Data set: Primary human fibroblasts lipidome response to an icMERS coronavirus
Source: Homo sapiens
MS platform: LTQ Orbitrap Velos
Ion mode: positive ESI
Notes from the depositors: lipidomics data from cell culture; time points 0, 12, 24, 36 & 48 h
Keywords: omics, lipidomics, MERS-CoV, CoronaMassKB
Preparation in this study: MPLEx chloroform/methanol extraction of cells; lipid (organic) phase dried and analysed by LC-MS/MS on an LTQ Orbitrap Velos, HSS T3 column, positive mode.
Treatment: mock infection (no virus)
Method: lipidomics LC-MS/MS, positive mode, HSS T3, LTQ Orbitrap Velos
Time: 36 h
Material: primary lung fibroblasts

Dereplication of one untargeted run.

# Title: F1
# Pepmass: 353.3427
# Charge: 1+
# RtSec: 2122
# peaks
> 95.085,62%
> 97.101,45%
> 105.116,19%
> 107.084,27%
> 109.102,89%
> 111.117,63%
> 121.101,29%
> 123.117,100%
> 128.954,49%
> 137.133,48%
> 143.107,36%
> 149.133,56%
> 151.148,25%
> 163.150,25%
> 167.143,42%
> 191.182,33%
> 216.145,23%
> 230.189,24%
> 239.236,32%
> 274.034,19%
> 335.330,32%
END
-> Assigned ions: 123.117 C9H15+, 109.102 C8H13+. Ion C23H45O2+, likely [M+H]+ of C23H44O2; structure open.

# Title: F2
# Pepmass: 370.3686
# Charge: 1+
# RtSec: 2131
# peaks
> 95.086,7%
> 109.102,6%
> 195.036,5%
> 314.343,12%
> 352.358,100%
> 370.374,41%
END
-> Peaks explained: 352.358 C23H46NO+, 314.343 C20H44NO+, 109.102 C8H13+, 95.086 C7H11+. Ion C23H48NO2+, likely [M+H]+ of C23H47NO2; structure open.

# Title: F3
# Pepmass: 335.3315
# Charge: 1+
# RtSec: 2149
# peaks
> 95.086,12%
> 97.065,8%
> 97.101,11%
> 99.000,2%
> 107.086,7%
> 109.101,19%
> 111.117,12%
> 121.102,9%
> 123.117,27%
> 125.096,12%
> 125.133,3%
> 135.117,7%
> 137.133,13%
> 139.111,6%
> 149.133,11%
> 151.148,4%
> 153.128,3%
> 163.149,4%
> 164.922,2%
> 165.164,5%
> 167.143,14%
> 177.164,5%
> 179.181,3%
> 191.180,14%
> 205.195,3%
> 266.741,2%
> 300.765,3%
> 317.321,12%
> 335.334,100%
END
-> Assigned ions: 167.143 C11H19O+, 123.117 C9H15+, 109.101 C8H13+. Level 3: related to the [M+H-H2O]+ ion of Lactobacillic acid, CCCCCCC1CC1CCCCCCCCCC(=O)O, with +C4H8 (+56.0626 Da). That gives C23H43O+. The formula is firmer than the structure.

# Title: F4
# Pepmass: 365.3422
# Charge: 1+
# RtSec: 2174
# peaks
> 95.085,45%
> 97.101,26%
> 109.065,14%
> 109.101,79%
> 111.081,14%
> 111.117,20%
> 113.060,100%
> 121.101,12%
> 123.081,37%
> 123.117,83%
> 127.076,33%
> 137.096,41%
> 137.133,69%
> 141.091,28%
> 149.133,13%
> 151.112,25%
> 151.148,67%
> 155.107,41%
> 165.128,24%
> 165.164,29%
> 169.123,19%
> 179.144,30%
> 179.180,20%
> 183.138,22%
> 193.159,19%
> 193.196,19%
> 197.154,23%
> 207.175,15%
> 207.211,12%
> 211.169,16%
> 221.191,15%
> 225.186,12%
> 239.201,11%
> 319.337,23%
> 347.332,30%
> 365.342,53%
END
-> Assigned ions: 137.133 C10H17+, 123.117 C9H15+, 113.060 C6H9O2+, 109.101 C8H13+. The ion is C24H45O2+.

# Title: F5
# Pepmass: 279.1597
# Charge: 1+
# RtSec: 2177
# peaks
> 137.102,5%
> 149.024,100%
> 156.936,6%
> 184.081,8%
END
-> Ion C16H23O4+, likely [M+H]+ of C16H22O4; structure open. Likely class: Benzene and substituted derivatives.
Chance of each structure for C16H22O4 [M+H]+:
Dibutyl phthalate, CCCCOC(=O)c1ccccc1C(=O)OCCCC, p=30%
Diisobutyl phthalate, CC(C)COC(=O)c1ccccc1C(=O)OCC(C)C, p=9%
MEHP, CCCCC(CC)COC(=O)c1ccccc1C(=O)O, p=6%
Octyl hydrogen phthalate, CCCCCCCCOC(=O)c1ccccc1C(=O)O, p=6%
Butyl isobutyl phthalate, CCCCOC(=O)c1ccccc1C(=O)OCC(C)C, p=3%
none of these, p=46%

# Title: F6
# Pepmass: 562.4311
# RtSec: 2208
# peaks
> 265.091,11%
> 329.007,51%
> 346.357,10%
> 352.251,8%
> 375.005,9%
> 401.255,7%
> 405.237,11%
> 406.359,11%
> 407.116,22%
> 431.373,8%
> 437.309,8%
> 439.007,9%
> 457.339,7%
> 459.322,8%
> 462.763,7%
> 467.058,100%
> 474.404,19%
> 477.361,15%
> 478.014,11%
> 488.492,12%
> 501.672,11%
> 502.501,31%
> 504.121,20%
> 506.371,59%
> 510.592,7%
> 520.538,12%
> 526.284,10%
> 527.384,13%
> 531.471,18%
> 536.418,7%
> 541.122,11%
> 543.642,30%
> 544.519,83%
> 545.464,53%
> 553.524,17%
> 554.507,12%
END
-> No confident match or formula.

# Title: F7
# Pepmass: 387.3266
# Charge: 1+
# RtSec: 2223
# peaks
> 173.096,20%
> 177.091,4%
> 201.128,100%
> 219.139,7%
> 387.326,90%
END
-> Main product ions: 219.139 C14H19O2+, 201.128 C14H17O+, 177.091 C11H13O2+, 173.096 C12H13O+. Best ion formula, uncertain: C26H43O2+.

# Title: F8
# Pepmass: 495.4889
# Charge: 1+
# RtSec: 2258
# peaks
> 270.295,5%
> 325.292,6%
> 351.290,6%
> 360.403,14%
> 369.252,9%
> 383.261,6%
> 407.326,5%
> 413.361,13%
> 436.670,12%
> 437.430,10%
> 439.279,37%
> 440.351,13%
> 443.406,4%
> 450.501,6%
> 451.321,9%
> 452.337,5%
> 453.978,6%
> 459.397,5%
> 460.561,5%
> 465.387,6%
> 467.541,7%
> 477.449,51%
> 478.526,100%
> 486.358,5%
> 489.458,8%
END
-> No annotation.

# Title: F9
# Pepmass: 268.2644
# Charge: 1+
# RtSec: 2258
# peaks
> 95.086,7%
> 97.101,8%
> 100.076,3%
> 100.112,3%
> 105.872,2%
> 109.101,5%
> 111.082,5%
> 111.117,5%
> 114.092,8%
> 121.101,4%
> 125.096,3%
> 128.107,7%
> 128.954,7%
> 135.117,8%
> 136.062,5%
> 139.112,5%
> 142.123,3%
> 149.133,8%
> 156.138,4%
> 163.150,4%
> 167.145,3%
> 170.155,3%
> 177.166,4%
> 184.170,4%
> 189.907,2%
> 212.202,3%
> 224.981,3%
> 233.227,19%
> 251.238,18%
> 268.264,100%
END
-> Assigned ions: 251.238 C17H31O+, 233.227 C17H29+. The ion is C17H34NO+.

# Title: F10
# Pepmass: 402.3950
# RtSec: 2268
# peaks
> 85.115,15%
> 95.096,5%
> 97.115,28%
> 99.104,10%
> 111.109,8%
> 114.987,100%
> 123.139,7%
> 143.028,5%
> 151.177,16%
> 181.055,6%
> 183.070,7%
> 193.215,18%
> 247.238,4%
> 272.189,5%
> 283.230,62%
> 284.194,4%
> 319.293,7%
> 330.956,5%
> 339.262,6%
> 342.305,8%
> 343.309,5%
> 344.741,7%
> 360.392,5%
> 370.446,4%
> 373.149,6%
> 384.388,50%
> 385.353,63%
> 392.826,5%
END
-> No annotation.

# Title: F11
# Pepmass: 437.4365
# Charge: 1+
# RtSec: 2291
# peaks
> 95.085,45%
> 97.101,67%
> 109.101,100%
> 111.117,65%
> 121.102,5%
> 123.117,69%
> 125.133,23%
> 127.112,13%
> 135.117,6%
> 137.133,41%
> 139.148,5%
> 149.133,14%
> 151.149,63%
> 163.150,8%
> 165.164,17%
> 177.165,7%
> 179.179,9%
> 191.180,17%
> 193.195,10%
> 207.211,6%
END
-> Ion C29H57O2+, likely [M+H]+ of C29H56O2; structure open.

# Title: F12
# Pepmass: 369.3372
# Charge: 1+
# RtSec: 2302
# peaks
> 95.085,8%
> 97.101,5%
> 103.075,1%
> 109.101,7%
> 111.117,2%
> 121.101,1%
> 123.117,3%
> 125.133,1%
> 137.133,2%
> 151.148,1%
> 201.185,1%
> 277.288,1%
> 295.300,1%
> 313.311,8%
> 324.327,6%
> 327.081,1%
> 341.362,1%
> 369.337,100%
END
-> Main product ions: 313.311 C20H41O2+, 109.101 C8H13+, 95.085 C7H11+. The ion is C23H45O3+.

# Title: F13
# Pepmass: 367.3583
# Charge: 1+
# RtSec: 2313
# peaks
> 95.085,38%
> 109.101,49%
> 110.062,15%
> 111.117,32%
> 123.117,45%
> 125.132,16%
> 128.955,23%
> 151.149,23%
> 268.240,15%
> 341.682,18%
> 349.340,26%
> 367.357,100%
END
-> Ion C24H47O2+, likely [M+H]+ of C24H46O2; structure open.

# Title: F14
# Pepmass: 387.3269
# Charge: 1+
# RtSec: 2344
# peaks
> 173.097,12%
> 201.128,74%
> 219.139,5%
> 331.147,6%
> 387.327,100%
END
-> Assigned ions: 219.139 C14H19O2+, 201.128 C14H17O+, 173.097 C12H13O+. Best ion formula, uncertain: C26H43O2+.

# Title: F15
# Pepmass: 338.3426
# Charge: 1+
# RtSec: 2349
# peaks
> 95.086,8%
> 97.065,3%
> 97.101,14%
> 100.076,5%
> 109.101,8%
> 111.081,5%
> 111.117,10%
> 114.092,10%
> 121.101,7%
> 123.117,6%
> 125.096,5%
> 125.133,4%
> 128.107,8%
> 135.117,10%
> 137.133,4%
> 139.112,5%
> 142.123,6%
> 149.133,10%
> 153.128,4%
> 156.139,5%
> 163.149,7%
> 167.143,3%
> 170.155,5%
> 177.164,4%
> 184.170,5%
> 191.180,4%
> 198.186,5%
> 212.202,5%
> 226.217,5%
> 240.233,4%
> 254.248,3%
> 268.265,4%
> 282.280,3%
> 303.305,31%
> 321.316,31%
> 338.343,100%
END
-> FA 22:1 amide, C22H43NO, [M+H]+ (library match).

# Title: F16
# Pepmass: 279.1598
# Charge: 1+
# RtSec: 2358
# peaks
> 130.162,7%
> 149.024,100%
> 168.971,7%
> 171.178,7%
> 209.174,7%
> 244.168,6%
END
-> Ion C16H23O4+, likely [M+H]+ of C16H22O4; structure open. Likely class: Benzene and substituted derivatives.
Chance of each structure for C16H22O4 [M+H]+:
Dibutyl phthalate, CCCCOC(=O)c1ccccc1C(=O)OCCCC, p=35%
Diisobutyl phthalate, CC(C)COC(=O)c1ccccc1C(=O)OCC(C)C, p=7%
Octyl hydrogen phthalate, CCCCCCCCOC(=O)c1ccccc1C(=O)O, p=6%
MEHP, CCCCC(CC)COC(=O)c1ccccc1C(=O)O, p=5%
none of these, p=47%

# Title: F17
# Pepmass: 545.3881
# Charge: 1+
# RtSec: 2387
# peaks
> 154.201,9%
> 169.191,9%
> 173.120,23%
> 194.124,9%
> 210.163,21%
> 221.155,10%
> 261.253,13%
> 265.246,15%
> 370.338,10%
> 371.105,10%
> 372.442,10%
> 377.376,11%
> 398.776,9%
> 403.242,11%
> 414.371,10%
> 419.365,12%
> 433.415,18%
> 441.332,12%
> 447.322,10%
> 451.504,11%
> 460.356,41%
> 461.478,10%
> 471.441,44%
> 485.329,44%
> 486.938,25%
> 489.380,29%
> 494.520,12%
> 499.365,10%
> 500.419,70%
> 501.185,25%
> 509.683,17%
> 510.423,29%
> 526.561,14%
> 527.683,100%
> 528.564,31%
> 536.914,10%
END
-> Not annotated.

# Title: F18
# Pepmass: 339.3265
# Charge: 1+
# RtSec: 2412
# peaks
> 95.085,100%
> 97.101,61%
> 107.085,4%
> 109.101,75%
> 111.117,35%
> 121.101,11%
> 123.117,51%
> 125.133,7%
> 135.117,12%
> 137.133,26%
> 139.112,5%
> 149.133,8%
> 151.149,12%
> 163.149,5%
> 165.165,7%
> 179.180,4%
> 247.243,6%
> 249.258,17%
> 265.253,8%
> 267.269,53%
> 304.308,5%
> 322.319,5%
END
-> Assigned ions: 267.269 C18H35O+, 123.117 C9H15+, 111.117 C8H15+, 109.101 C8H13+, 97.101 C7H13+, 95.085 C7H11+. Ion C22H43O2+, likely [M+H]+ of C22H42O2; structure open.
